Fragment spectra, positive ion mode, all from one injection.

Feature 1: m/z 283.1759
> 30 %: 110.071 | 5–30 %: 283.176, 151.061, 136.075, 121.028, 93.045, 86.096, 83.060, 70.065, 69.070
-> C13H23N4O3+; most likely C13H22N4O3 as [M+H]+. No structure assigned. Likely class: Carboxylic acids and derivatives. It comes off at 0.9 min.
Annotated peaks: 69.070 C5H9+; 70.065 C4H8N+; 83.060 C4H7N2+; 86.096 C5H12N+; 93.045 C5H5N2+; 110.071 C5H8N3+; 121.028 C7H5O2+; 136.075 C8H10NO+; 151.061 C6H7N4O+; 283.176 C13H23N4O3+ precursor
Structure candidates for C13H22N4O3 [M+H]+, most likely first: COC(=O)C(Cc1cnc[nH]1)NC(=O)C(N)CC(C)C (in silico) (0.05); COC(=O)C(CC(C)C)NC(=O)C(N)Cc1cnc[nH]1 (0.04); CCC(C)C(NC(=O)C(N)Cc1cnc[nH]1)C(=O)OC (in silico) (0.03); other (0.88)

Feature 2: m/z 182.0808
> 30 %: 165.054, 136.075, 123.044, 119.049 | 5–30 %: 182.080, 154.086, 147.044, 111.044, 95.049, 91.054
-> Composition C9H12NO3+; not identified further. Likely class: Carboxylic acids and derivatives. It comes off at 0.9 min.
Annotated peaks: 91.054 C7H7+ (C2H5NO3 lost); 95.049 C6H7O+ (C3H5NO2 lost); 111.044 C6H7O2+ (C3H5NO lost); 119.049 C8H7O+ (CH5NO2 lost); 123.044 C7H7O2+ (C2H5NO lost); 136.075 C8H10NO+ (CH2O2 lost); 147.044 C9H7O2+ (H2O + NH3 lost); 154.086 C8H12NO2+ (CO lost); 165.054 C9H9O3+ (NH3 lost); 182.080 C9H12NO3+ precursor

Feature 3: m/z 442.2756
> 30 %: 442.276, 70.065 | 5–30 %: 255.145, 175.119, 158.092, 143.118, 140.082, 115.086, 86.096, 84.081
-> C19H36N7O5+; most likely C19H35N7O5 as [M+H]+. No structure assigned. Likely class: Polypeptides. It comes off at 0.9 min.
Annotated peaks: 70.065 C4H8N+; 84.081 C5H10N+; 86.096 C5H12N+; 115.086 C5H11N2O+; 140.082 C6H10N3O+; 143.118 C7H15N2O+; 158.092 C6H12N3O2+; 175.119 C6H15N4O2+; 255.145 C11H19N4O3+; 442.276 C19H36N7O5+ precursor

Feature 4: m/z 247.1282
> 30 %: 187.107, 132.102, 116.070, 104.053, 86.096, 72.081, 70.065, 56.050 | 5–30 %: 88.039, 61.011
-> C10H19N2O5+; most likely C10H18N2O5 as [M+H]+. No structure assigned. Likely class: Carboxylic acids and derivatives. It comes off at 1.0 min.
Annotated peaks: 56.050 C3H6N+; 70.065 C4H8N+; 72.081 C4H10N+; 86.096 C5H12N+; 88.039 C3H6NO2+; 116.070 C5H10NO2+; 132.102 C6H14NO2+; 187.107 C8H15N2O3+ (C2H4O2 lost)
Structure candidates for C10H18N2O5 [M+H]+, most likely first: aspartylleucine, CC(C)CC(NC(=O)C(N)CC(=O)O)C(=O)O (0.16); Asp-Ile, CCC(C)C(NC(=O)C(N)CC(=O)O)C(=O)O (0.16); other (0.68)

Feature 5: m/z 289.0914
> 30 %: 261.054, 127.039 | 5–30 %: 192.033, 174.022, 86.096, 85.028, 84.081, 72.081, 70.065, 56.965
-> Composition C12H17O8+; not identified further. It comes off at 1.0 min.
Annotated peaks: 85.028 C4H5O2+; 127.039 C6H7O3+

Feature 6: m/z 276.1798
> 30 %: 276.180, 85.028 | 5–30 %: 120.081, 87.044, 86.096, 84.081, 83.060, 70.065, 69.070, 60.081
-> CAR 6:0;O, C13H25NO5, [M+H]+; acylcarnitine by its class-specific fragments. It comes off at 1.0 min.
Annotated peaks: 60.081 C3H10N+; 69.070 C5H9+; 70.065 C4H8N+; 84.081 C5H10N+; 85.028 C4H5O2+; 86.096 C5H12N+; 87.044 C4H7O2+; 120.081 C8H10N+; 276.180 C13H26NO5+ precursor

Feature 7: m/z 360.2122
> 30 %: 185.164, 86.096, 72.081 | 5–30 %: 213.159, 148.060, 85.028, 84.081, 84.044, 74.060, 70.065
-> C16H30N3O6+; most likely C16H29N3O6 as [M+H]+. No structure assigned. Likely class: Polypeptides. It comes off at 1.0 min.
Annotated peaks: 70.065 C4H8N+; 72.081 C4H10N+; 74.060 C3H8NO+; 84.044 C4H6NO+; 84.081 C5H10N+; 85.028 C4H5O2+; 86.096 C5H12N+; 148.060 C5H10NO4+; 185.164 C10H21N2O+; 213.159 C11H21N2O2+
Structure candidates for C16H29N3O6 [M+H]+, most likely first: Ile-Val-Glu, CCC(C)C(N)C(=O)NC(C(=O)NC(CCC(=O)O)C(=O)O)C(C)C (0.48); Leu-Val-Glu, CC(C)CC(N)C(=O)NC(C(=O)NC(CCC(=O)O)C(=O)O)C(C)C (0.06); Val-Ile-Glu, CCC(C)C(NC(=O)C(N)C(C)C)C(=O)NC(CCC(=O)O)C(=O)O (0.04); other (0.42)

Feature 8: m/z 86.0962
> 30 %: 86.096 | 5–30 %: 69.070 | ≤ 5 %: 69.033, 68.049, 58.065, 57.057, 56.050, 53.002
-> Composition C5H12N+; not identified further. Possibly formed in the source. It comes off at 1.0 min.
Annotated peaks: 56.050 C3H6N+ (C2H6 lost); 58.065 C3H8N+ (C2H4 lost); 69.070 C5H9+ (NH3 lost); 86.096 C5H12N+ precursor

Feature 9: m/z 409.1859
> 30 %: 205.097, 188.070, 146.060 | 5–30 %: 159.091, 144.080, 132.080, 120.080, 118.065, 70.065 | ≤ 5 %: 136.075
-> Composition C22H25N4O4+; not identified further. Likely class: Indoles and derivatives. It comes off at 1.0 min.
Annotated peaks: 70.065 C4H8N+; 118.065 C8H8N+; 120.080 C8H10N+; 132.080 C9H10N+; 136.075 C8H10NO+; 144.080 C10H10N+; 146.060 C9H8NO+; 159.091 C10H11N2+; 188.070 C11H10NO2+; 205.097 C11H13N2O2+
Structure candidates for C11H12N2O2 [2M+H]+, most likely first: Tryptophan, NC(Cc1c[nH]c2ccccc12)C(=O)O (0.30); other (0.70)

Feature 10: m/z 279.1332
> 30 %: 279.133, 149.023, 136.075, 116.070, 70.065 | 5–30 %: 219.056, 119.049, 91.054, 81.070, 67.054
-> Putatively tyrosyl-proline (C14H18N2O4, [M+H]+): NC(Cc1ccc(O)cc1)C(=O)N1CCCC1C(=O)O. Compound class: Organic acids and derivatives / Carboxylic acids and derivatives. It comes off at 1.0 min.
Annotated peaks: 70.065 C4H8N+ pyrrolinium (proline/pyrrolidine immonium); 91.054 C7H7+ benzyl/tropylium; 116.070 C5H10NO2+ (*N1CCCC1C(=O)O); 119.049 C8H7O+; 136.075 C8H10NO+ tyrosine immonium; 149.023 C8H5O3+; 279.133 C14H19N2O4+ precursor

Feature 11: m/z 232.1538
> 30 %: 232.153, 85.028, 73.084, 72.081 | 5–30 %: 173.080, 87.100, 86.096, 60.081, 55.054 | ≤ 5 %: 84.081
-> [M+H]+ of CAR 4:0, C11H21NO4 (rule-based lipid annotation). The spectrum gives chain length, not branching or attachment site. It comes off at 1.1 min.
Annotated peaks: 55.054 C4H7+; 60.081 C3H10N+; 72.081 C4H10N+; 85.028 C4H5O2+; 86.096 C5H12N+; 173.080 C8H13O4+ (C3H9N lost); 232.153 C11H22NO4+ precursor

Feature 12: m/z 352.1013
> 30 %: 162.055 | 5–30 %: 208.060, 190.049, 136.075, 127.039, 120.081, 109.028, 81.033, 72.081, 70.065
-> Composition C16H18NO8+; not identified further. It comes off at 1.2 min.
Annotated peaks: 70.065 C4H8N+; 72.081 C4H10N+; 81.033 C5H5O+; 109.028 C6H5O2+; 120.081 C8H10N+; 127.039 C6H7O3+; 136.075 C8H10NO+; 162.055 C9H8NO2+; 190.049 C10H8NO3+; 208.060 C10H10NO4+

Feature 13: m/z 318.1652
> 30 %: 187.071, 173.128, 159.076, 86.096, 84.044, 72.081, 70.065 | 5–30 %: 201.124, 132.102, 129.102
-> C13H24N3O6+; most likely C13H23N3O6 as [M+H]+. No structure assigned. It comes off at 1.3 min.
Annotated peaks: 70.065 C4H8N+; 72.081 C4H10N+; 84.044 C4H6NO+; 86.096 C5H12N+; 129.102 C6H13N2O+; 132.102 C6H14NO2+; 159.076 C6H11N2O3+; 173.128 C8H17N2O2+; 187.071 C7H11N2O4+; 201.124 C9H17N2O3+

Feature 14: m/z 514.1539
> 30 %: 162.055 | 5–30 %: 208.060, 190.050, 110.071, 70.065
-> Composition C22H28NO13+; not identified further. It comes off at 1.3 min.
Annotated peaks: 70.065 C4H8N+; 162.055 C9H8NO2+; 190.050 C10H8NO3+; 208.060 C10H10NO4+

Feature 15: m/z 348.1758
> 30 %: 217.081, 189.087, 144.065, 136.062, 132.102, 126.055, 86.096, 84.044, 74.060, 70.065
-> C14H26N3O7+; most likely C14H25N3O7 as [M+H]+. No structure assigned. It comes off at 1.3 min.
Annotated peaks: 70.065 C4H8N+; 74.060 C3H8NO+; 84.044 C4H6NO+; 86.096 C5H12N+; 126.055 C6H8NO2+; 132.102 C6H14NO2+; 144.065 C6H10NO3+; 189.087 C7H13N2O4+; 217.081 C8H13N2O5+

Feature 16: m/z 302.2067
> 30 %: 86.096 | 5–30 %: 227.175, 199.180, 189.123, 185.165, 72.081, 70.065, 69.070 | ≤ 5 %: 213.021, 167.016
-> C14H28N3O4+; most likely C14H27N3O4 as [M+H]+. No structure assigned. It comes off at 1.3 min.
Annotated peaks: 69.070 C5H9+; 70.065 C4H8N+; 72.081 C4H10N+; 86.096 C5H12N+; 185.165 C10H21N2O+; 189.123 C8H17N2O3+; 199.180 C11H23N2O+; 227.175 C12H23N2O2+ (C2H5NO2 lost)

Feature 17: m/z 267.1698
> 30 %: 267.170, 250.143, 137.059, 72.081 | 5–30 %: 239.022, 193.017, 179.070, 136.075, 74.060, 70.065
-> Composition C14H23N2O3+; not identified further. Likely class: Phenols. It comes off at 1.3 min.
Annotated peaks: 70.065 C4H8N+; 72.081 C4H10N+; 74.060 C3H8NO+; 136.075 C8H10NO+; 137.059 C8H9O2+; 179.070 C10H11O3+ (C4H12N2 lost); 250.143 C14H20NO3+ (NH3 lost); 267.170 C14H23N2O3+ precursor

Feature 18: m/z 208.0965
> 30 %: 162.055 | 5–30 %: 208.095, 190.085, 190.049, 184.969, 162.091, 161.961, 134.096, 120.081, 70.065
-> Ion formula probably C11H14NO3+. It comes off at 1.4 min.
Annotated peaks: 70.065 C4H8N+; 120.081 C8H10N+ (C3H4O3 lost); 134.096 C9H12N+ (C2H2O3 lost); 162.055 C9H8NO2+ (C2H6O lost); 162.091 C10H12NO+ (CH2O2 lost); 190.085 C11H12NO2+ (H2O lost); 208.095 C11H14NO3+ precursor

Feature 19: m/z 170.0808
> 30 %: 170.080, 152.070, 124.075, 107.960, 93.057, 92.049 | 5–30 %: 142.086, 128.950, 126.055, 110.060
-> Composition C8H12NO3+; not identified further. It comes off at 1.4 min.
Annotated peaks: 92.049 C6H6N+ (C2H6O3 lost); 93.057 C6H7N+•; 110.060 C6H8NO+ (C2H4O2 lost); 124.075 C7H10NO+ (CH2O2 lost); 126.055 C6H8NO2+ (C2H4O lost); 142.086 C7H12NO2+ (CO lost); 152.070 C8H10NO2+ (H2O lost); 170.080 C8H12NO3+ precursor

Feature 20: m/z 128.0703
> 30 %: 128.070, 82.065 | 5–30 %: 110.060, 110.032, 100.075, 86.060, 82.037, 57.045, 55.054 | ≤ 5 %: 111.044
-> Composition C6H10NO2+; not identified further. It comes off at 1.4 min.
Annotated peaks: 55.054 C4H7+ (C2H3NO2 lost); 82.065 C5H8N+ (CH2O2 lost); 86.060 C4H8NO+ (C2H2O lost); 100.075 C5H10NO+ (CO lost); 110.060 C6H8NO+ (H2O lost); 111.044 C6H7O2+ (NH3 lost); 128.070 C6H10NO2+ precursor

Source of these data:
Organism: Mus musculus
MS platform: Q Exactive
Study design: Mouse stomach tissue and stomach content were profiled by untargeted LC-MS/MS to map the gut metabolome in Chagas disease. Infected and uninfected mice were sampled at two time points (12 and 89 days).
Material: stomach tissue
Stomach position: right
Time: 12 days
Health: Chagas disease (infected)
Method: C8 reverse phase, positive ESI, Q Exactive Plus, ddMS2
Title: Mice GIMap Stomach Positive
